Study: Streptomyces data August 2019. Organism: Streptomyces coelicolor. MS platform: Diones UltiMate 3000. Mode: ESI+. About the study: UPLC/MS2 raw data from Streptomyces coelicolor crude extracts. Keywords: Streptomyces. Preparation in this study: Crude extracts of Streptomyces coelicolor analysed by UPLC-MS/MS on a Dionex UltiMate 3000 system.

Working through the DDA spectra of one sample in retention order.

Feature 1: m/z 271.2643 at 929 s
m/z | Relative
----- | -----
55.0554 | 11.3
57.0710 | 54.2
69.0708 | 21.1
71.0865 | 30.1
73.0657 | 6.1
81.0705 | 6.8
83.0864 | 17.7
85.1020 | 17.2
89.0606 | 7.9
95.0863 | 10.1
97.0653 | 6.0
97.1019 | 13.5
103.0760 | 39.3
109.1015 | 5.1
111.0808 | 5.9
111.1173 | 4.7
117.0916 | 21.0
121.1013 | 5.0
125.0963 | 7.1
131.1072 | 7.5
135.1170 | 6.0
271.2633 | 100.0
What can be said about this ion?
Ion C17H35O2+, likely [M+H]+ of C17H34O2; structure open. Likely class: Fatty Acyls.
Ranked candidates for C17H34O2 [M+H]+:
Methyl hexadecanoate, CCCCCCCCCCCCCCCC(=O)OC (38%)
not listed (62%)
Annotated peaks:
271.2633 = C17H35O2+ (precursor)
135.1170 = C10H15+
131.1072 = C7H15O2+
125.0963 = C8H13O+
121.1013 = C9H13+
117.0916 = C6H13O2+
111.1173 = C8H15+
111.0808 = C7H11O+
109.1015 = C8H13+
103.0760 = C5H11O2+
97.1019 = C7H13+
97.0653 = C6H9O+
95.0863 = C7H11+
85.1020 = C6H13+
83.0864 = C6H11+
81.0705 = C6H9+
73.0657 = C4H9O+
71.0865 = C5H11+
69.0708 = C5H9+
57.0710 = C4H9+
55.0554 = C4H7+

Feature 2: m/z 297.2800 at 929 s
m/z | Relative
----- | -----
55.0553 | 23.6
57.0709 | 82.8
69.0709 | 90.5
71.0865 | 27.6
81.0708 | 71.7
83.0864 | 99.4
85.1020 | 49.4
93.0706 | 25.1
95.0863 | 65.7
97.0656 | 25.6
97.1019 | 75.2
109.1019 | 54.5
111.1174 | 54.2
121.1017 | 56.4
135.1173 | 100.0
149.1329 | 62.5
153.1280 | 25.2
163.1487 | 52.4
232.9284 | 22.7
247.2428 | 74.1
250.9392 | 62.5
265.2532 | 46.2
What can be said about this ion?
Composition C19H37O2+; not identified further. Likely class: Fatty Acyls.
Annotated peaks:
265.2532 = C18H33O+ loss of CH4O
247.2428 = C18H31+ loss of CH6O2
163.1487 = C12H19+
153.1280 = C10H17O+
149.1329 = C11H17+
135.1173 = C10H15+
121.1017 = C9H13+
111.1174 = C8H15+
109.1019 = C8H13+
97.1019 = C7H13+
97.0656 = C6H9O+
95.0863 = C7H11+
93.0706 = C7H9+
85.1020 = C6H13+
83.0864 = C6H11+
81.0708 = C6H9+
71.0865 = C5H11+
69.0709 = C5H9+
57.0709 = C4H9+
55.0553 = C4H7+

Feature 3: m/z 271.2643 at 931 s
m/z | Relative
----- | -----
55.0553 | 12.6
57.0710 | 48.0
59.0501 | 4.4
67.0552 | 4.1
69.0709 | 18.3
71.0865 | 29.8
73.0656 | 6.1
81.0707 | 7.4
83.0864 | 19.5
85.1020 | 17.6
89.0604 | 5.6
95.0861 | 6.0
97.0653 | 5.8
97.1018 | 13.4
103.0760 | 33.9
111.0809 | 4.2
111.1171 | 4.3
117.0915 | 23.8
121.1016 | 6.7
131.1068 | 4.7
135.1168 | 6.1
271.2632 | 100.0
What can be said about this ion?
Ion C17H35O2+, likely [M+H]+ of C17H34O2; structure open. Likely class: Fatty Acyls.
Ranked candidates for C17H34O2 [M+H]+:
Methyl hexadecanoate, CCCCCCCCCCCCCCCC(=O)OC (38%)
not listed (62%)
Annotated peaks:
271.2632 = C17H35O2+ (precursor)
135.1168 = C10H15+
131.1068 = C7H15O2+
121.1016 = C9H13+
117.0915 = C6H13O2+
111.1171 = C8H15+
111.0809 = C7H11O+
103.0760 = C5H11O2+
97.1018 = C7H13+
97.0653 = C6H9O+
95.0861 = C7H11+
85.1020 = C6H13+
83.0864 = C6H11+
81.0707 = C6H9+
73.0656 = C4H9O+
71.0865 = C5H11+
69.0709 = C5H9+
67.0552 = C5H7+
59.0501 = C3H7O+
57.0710 = C4H9+
55.0553 = C4H7+
